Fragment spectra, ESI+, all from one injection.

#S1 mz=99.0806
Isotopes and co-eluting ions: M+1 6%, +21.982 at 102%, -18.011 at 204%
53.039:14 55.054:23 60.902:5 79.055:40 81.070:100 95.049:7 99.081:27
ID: Ion C6H11O+, likely [M+H]+ of C6H10O; structure open. tR 117 s. Energy setting: 35.
Chance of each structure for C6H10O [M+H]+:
Cyclohexanone, O=C1CCCCC1 21%
3-methylcyclopentanone, CC1CCC(=O)C1 8%
4-hexen-3-one, CC=CC(=O)CC 7%
not listed 64%
Peak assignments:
53.039 C4H5+
55.054 C4H7+
81.070 C6H9+
99.081 C6H11O+ precursor

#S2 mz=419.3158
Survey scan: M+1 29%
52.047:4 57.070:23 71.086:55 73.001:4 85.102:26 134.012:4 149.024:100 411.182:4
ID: Level 4: C26H42O4 | [M+H]+. tR 117 s. Energy setting: 35.
Peak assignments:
57.070 C4H9+
71.086 C5H11+
85.102 C6H13+
149.024 C8H5O3+

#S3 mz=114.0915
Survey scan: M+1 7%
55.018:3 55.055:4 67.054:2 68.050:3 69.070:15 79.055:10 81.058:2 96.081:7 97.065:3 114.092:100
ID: Ion formula C6H12NO+; adduct and structure open. tR 102 s. Energy setting: 35.
Peak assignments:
55.018 C3H3O+
55.055 C4H7+
67.054 C5H7+
68.050 C4H6N+
69.070 C5H9+
79.055 C6H7+
96.081 C6H10N+
97.065 C6H9O+
114.092 C6H12NO+ precursor

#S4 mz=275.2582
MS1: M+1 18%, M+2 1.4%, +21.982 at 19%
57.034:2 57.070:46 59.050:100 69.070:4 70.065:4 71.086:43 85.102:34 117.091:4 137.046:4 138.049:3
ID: Ion C16H35O3+, likely [M+H]+ of C16H34O3; structure open. tR 102 s. Energy setting: 35.
Chance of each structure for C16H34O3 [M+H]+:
1-(1-decoxypropan-2-yloxy)propan-2-ol, CCCCCCCCCCOCC(C)OCC(C)O 11%
CC(C)CCCC(C)CCOCC(C)OCC(C)O (in silico) 8%
not listed 81%
Peak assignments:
57.070 C4H9+
59.050 C3H7O+
71.086 C5H11+
85.102 C6H13+
117.091 C6H13O2+

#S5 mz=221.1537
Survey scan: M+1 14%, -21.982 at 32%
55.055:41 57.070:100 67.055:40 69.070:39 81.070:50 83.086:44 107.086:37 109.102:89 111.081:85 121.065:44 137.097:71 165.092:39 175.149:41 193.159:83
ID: Ion formula C14H21O2+; adduct and structure open. tR 115 s. Energy setting: 35.
Peak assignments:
55.055 C4H7+
57.070 C4H9+
67.055 C5H7+
69.070 C5H9+
81.070 C6H9+
83.086 C6H11+
107.086 C8H11+
109.102 C8H13+
111.081 C7H11O+
121.065 C8H9O+
137.097 C9H13O+
165.092 C10H13O2+
175.149 C13H19+
193.159 C13H21O+

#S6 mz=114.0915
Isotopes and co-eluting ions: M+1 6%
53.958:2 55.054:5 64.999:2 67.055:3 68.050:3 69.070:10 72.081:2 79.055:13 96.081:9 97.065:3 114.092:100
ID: Ion formula C6H12NO+; adduct and structure open. tR 113 s. Energy setting: 35.
Peak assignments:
55.054 C4H7+
67.055 C5H7+
68.050 C4H6N+
69.070 C5H9+
72.081 C4H10N+
79.055 C6H7+
96.081 C6H10N+
97.065 C6H9O+
114.092 C6H12NO+ precursor

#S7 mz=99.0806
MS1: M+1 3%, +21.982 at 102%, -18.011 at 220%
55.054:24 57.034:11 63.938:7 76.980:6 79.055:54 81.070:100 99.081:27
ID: Ion C6H11O+, likely [M+H]+ of C6H10O; structure open. tR 112 s. Energy setting: 35.
Chance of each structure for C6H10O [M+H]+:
Cyclohexanone, O=C1CCCCC1 21%
3-methylcyclopentanone, CC1CCC(=O)C1 8%
4-hexen-3-one, CC=CC(=O)CC 7%
not listed 64%
Peak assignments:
55.054 C4H7+
57.034 C3H5O+
81.070 C6H9+
99.081 C6H11O+ precursor

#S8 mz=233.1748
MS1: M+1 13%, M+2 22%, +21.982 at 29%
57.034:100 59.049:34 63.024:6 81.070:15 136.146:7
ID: Ion formula C12H25O4+; adduct and structure open. tR 103 s. Energy setting: 35.
Chance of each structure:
C=CCOCC(C)OCC(C)OCC(C)O as [M+H]+ 5%
Tetrapropylene glycol, CC(O)COC(C)COC(C)COC(C)CO as [M+H-H2O]+ 5%
not listed 90%
Peak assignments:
57.034 C3H5O+
59.049 C3H7O+
63.024 C5H3+
81.070 C6H9+

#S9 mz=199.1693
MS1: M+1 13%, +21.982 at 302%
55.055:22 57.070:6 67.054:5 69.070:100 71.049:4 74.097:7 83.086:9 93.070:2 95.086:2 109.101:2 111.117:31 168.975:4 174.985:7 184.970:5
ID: Ion formula C12H23O2+; adduct and structure open. tR 116 s. Energy setting: 35.
Peak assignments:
55.055 C4H7+
57.070 C4H9+
67.054 C5H7+
69.070 C5H9+
83.086 C6H11+
111.117 C8H15+

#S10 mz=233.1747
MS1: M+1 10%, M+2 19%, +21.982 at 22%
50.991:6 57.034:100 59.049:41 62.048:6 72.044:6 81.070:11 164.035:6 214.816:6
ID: Ion formula C12H25O4+; adduct and structure open. tR 108 s. Energy setting: 35.
Chance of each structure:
C=CCOCC(C)OCC(C)OCC(C)O as [M+H]+ 5%
Tetrapropylene glycol, CC(O)COC(C)COC(C)COC(C)CO as [M+H-H2O]+ 5%
not listed 90%
Peak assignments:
57.034 C3H5O+
59.049 C3H7O+
81.070 C6H9+

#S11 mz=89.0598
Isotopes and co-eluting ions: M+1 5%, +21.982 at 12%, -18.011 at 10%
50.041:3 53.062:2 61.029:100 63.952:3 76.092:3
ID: Ion formula C4H9O2+; adduct and structure open. tR 115 s. Energy setting: 35.
Chance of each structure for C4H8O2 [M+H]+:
Ethyl acetate, CCOC(C)=O 13%
Isopropyl formate, CC(C)OC=O 4%
not listed 83%
Peak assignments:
61.029 C2H5O2+

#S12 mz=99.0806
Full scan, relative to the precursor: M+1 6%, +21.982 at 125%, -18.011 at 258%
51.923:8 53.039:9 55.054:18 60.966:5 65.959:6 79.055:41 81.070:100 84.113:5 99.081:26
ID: Ion C6H11O+, likely [M+H]+ of C6H10O; structure open. tR 101 s. Energy setting: 35.
Chance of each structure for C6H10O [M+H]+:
Cyclohexanone, O=C1CCCCC1 21%
3-methylcyclopentanone, CC1CCC(=O)C1 8%
4-hexen-3-one, CC=CC(=O)CC 7%
not listed 64%
Peak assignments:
53.039 C4H5+
55.054 C4H7+
81.070 C6H9+
99.081 C6H11O+ precursor

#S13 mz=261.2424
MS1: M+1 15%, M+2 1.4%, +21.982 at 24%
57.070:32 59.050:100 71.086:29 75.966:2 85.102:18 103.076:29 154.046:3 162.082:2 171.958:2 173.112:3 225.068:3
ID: Ion C15H33O3+, likely [M+H]+ of C15H32O3; structure open. Likely class: Organooxygen compounds. tR 106 s. Energy setting: 35.
Chance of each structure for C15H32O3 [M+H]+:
1-[2-(2-methoxyethoxy)ethoxy]decane, CCCCCCCCCCOCCOCCOC 45%
not listed 55%
Peak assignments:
57.070 C4H9+
59.050 C3H7O+
71.086 C5H11+
85.102 C6H13+
103.076 C5H11O2+

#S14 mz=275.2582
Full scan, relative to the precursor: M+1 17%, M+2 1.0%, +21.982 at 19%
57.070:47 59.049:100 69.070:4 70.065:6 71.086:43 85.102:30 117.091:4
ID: Ion C16H35O3+, likely [M+H]+ of C16H34O3; structure open. tR 107 s. Energy setting: 35.
Chance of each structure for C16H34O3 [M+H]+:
1-(1-decoxypropan-2-yloxy)propan-2-ol, CCCCCCCCCCOCC(C)OCC(C)O 11%
CC(C)CCCC(C)CCOCC(C)OCC(C)O (in silico) 8%
not listed 81%
Peak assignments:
57.070 C4H9+
59.049 C3H7O+
71.086 C5H11+
85.102 C6H13+

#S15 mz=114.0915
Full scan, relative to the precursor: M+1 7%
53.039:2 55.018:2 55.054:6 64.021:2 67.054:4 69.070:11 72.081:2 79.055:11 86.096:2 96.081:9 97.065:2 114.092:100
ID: Ion formula C6H12NO+; adduct and structure open. tR 108 s. Energy setting: 35.
Peak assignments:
53.039 C4H5+
55.018 C3H3O+
55.054 C4H7+
67.054 C5H7+
69.070 C5H9+
72.081 C4H10N+
79.055 C6H7+
86.096 C5H12N+
96.081 C6H10N+
97.065 C6H9O+
114.092 C6H12NO+ precursor

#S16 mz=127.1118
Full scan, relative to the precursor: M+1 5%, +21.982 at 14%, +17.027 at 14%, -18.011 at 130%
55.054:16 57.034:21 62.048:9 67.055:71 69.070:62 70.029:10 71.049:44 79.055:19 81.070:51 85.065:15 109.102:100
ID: Ion C8H15O+, likely [M+H]+ of C8H14O; structure open. tR 114 s. Energy setting: 35.
Peak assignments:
55.054 C4H7+
57.034 C3H5O+
67.055 C5H7+
69.070 C5H9+
71.049 C4H7O+
79.055 C6H7+
81.070 C6H9+
85.065 C5H9O+
109.102 C8H13+

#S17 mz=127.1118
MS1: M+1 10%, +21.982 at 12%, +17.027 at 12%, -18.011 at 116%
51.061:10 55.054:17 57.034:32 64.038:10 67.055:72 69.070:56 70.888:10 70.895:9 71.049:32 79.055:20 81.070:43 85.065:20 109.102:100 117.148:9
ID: Ion C8H15O+, likely [M+H]+ of C8H14O; structure open. tR 109 s. Energy setting: 35.
Peak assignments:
55.054 C4H7+
57.034 C3H5O+
67.055 C5H7+
69.070 C5H9+
71.049 C4H7O+
79.055 C6H7+
81.070 C6H9+
85.065 C5H9O+
109.102 C8H13+

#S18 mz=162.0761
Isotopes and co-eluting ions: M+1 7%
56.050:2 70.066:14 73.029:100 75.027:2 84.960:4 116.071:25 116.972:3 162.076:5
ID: Ion formula C6H12NO4+; adduct and structure open. tR 115 s. Energy setting: 35.
Peak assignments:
70.066 C4H8N+
73.029 C3H5O2+
116.071 C5H10NO2+
162.076 C6H12NO4+ precursor

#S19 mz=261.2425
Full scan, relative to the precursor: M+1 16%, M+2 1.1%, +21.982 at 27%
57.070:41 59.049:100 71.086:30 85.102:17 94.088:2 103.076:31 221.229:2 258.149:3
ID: Ion C15H33O3+, likely [M+H]+ of C15H32O3; structure open. Likely class: Organooxygen compounds. tR 116 s. Energy setting: 35.
Chance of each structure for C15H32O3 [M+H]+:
1-[2-(2-methoxyethoxy)ethoxy]decane, CCCCCCCCCCOCCOCCOC 45%
not listed 55%
Peak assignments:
57.070 C4H9+
59.049 C3H7O+
71.086 C5H11+
85.102 C6H13+
103.076 C5H11O2+

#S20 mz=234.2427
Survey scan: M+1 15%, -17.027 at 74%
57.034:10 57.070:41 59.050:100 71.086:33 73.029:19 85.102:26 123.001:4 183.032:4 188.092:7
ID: Ion C13H32NO2+, likely [M+NH4]+ of C13H28O2; structure open. Likely class: Organooxygen compounds. tR 110 s. Energy setting: 35.
Peak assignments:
57.034 C3H5O+
57.070 C4H9+
59.050 C3H7O+
71.086 C5H11+
85.102 C6H13+

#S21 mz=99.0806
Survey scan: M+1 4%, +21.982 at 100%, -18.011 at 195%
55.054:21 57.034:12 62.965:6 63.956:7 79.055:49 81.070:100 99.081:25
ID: Ion C6H11O+, likely [M+H]+ of C6H10O; structure open. tR 107 s. Energy setting: 35.
Chance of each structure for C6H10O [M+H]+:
Cyclohexanone, O=C1CCCCC1 21%
3-methylcyclopentanone, CC1CCC(=O)C1 8%
4-hexen-3-one, CC=CC(=O)CC 7%
not listed 64%
Peak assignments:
55.054 C4H7+
57.034 C3H5O+
81.070 C6H9+
99.081 C6H11O+ precursor

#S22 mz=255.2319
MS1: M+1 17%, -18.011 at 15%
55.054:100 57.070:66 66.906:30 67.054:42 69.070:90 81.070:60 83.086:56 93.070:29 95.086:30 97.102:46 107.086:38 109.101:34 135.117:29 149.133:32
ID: Ion formula C16H31O2+; adduct and structure open. Likely class: Fatty Acyls. tR 105 s. Energy setting: 35.
Peak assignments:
55.054 C4H7+
57.070 C4H9+
67.054 C5H7+
69.070 C5H9+
81.070 C6H9+
83.086 C6H11+
93.070 C7H9+
95.086 C7H11+
97.102 C7H13+
107.086 C8H11+
109.101 C8H13+
135.117 C10H15+

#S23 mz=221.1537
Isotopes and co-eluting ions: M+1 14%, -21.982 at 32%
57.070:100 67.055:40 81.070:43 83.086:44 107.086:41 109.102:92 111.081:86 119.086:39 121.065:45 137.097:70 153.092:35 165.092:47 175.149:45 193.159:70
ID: Ion formula C14H21O2+; adduct and structure open. tR 109 s. Energy setting: 35.
Peak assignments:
57.070 C4H9+
67.055 C5H7+
81.070 C6H9+
83.086 C6H11+
107.086 C8H11+
109.102 C8H13+
111.081 C7H11O+
119.086 C9H11+
121.065 C8H9O+
137.097 C9H13O+
153.092 C9H13O2+
165.092 C10H13O2+
175.149 C13H19+
193.159 C13H21O+

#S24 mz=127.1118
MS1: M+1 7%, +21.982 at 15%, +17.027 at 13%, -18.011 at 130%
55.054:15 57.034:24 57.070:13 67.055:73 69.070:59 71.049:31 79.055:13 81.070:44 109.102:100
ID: Ion C8H15O+, likely [M+H]+ of C8H14O; structure open. tR 102 s. Energy setting: 35.
Peak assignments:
55.054 C4H7+
57.034 C3H5O+
57.070 C4H9+
67.055 C5H7+
69.070 C5H9+
71.049 C4H7O+
79.055 C6H7+
81.070 C6H9+
109.102 C8H13+

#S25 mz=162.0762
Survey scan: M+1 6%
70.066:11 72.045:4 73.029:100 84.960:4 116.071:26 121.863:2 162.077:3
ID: Ion formula C6H12NO4+; adduct and structure open. tR 104 s. Energy setting: 35.
Peak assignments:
70.066 C4H8N+
73.029 C3H5O2+
116.071 C5H10NO2+
162.077 C6H12NO4+ precursor

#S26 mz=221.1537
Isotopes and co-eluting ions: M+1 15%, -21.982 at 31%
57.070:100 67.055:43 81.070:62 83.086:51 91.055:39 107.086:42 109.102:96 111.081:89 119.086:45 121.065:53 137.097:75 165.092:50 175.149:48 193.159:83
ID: Ion formula C14H21O2+; adduct and structure open. tR 104 s. Energy setting: 35.
Peak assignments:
57.070 C4H9+
67.055 C5H7+
81.070 C6H9+
83.086 C6H11+
91.055 C7H7+
107.086 C8H11+
109.102 C8H13+
111.081 C7H11O+
119.086 C9H11+
121.065 C8H9O+
137.097 C9H13O+
165.092 C10H13O2+
175.149 C13H19+
193.159 C13H21O+

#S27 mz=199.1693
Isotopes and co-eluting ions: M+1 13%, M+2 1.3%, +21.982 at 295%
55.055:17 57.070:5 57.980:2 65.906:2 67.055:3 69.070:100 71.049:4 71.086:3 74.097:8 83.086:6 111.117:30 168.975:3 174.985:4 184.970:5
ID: Ion formula C12H23O2+; adduct and structure open. tR 111 s. Energy setting: 35.
Peak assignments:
55.055 C4H7+
57.070 C4H9+
69.070 C5H9+
71.049 C4H7O+
83.086 C6H11+
111.117 C8H15+

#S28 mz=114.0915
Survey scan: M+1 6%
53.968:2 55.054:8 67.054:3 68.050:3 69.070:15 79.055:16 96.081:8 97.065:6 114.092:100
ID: Ion formula C6H12NO+; adduct and structure open. tR 118 s. Energy setting: 35.
Peak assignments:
55.054 C4H7+
67.054 C5H7+
68.050 C4H6N+
69.070 C5H9+
79.055 C6H7+
96.081 C6H10N+
97.065 C6H9O+
114.092 C6H12NO+ precursor

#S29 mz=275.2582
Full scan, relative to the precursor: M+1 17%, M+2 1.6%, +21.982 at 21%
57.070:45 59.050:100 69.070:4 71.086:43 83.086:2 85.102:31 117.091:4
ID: Ion C16H35O3+, likely [M+H]+ of C16H34O3; structure open. tR 113 s. Energy setting: 35.
Chance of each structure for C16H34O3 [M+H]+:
1-(1-decoxypropan-2-yloxy)propan-2-ol, CCCCCCCCCCOCC(C)OCC(C)O 11%
CC(C)CCCC(C)CCOCC(C)OCC(C)O (in silico) 8%
not listed 81%
Peak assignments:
57.070 C4H9+
59.050 C3H7O+
69.070 C5H9+
71.086 C5H11+
85.102 C6H13+

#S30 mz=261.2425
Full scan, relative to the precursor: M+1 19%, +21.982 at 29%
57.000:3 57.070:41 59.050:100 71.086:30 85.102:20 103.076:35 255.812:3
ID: Ion C15H33O3+, likely [M+H]+ of C15H32O3; structure open. Likely class: Organooxygen compounds. tR 111 s. Energy setting: 35.
Chance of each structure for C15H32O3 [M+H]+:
1-[2-(2-methoxyethoxy)ethoxy]decane, CCCCCCCCCCOCCOCCOC 45%
not listed 55%
Peak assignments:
57.070 C4H9+
59.050 C3H7O+
71.086 C5H11+
85.102 C6H13+
103.076 C5H11O2+

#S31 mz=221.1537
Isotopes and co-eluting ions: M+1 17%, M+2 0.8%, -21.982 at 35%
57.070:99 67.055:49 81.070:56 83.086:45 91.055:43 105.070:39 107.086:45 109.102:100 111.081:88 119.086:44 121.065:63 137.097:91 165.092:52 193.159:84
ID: Ion formula C14H21O2+; adduct and structure open. tR 120 s. Energy setting: 35.
Peak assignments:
57.070 C4H9+
67.055 C5H7+
81.070 C6H9+
83.086 C6H11+
91.055 C7H7+
105.070 C8H9+
107.086 C8H11+
109.102 C8H13+
111.081 C7H11O+
119.086 C9H11+
121.065 C8H9O+
137.097 C9H13O+
165.092 C10H13O2+
193.159 C13H21O+

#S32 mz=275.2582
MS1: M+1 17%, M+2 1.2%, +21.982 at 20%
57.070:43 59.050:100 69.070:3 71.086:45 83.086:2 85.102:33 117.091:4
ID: Ion C16H35O3+, likely [M+H]+ of C16H34O3; structure open. tR 118 s. Energy setting: 35.
Chance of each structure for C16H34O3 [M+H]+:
1-(1-decoxypropan-2-yloxy)propan-2-ol, CCCCCCCCCCOCC(C)OCC(C)O 11%
CC(C)CCCC(C)CCOCC(C)OCC(C)O (in silico) 8%
not listed 81%
Peak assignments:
57.070 C4H9+
59.050 C3H7O+
71.086 C5H11+
85.102 C6H13+

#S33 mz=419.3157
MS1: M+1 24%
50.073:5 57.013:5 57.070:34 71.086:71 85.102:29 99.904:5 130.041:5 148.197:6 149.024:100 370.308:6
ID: Ion C26H43O4+; neutral C26H42O4, RDBE 6; structure open. tR 112 s. Energy setting: 35.
Peak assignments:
57.070 C4H9+
71.086 C5H11+
85.102 C6H13+
149.024 C8H5O3+

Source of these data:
Organism or sample type: Vibrio cholerae
Instrument: Thermo Fusion Orbitrap
Study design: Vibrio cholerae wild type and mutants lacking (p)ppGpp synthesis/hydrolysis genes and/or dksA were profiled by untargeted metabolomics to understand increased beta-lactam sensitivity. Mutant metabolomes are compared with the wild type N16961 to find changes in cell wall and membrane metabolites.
Strain: N16961 background
Method: rp pos
Material: bacterial cells
This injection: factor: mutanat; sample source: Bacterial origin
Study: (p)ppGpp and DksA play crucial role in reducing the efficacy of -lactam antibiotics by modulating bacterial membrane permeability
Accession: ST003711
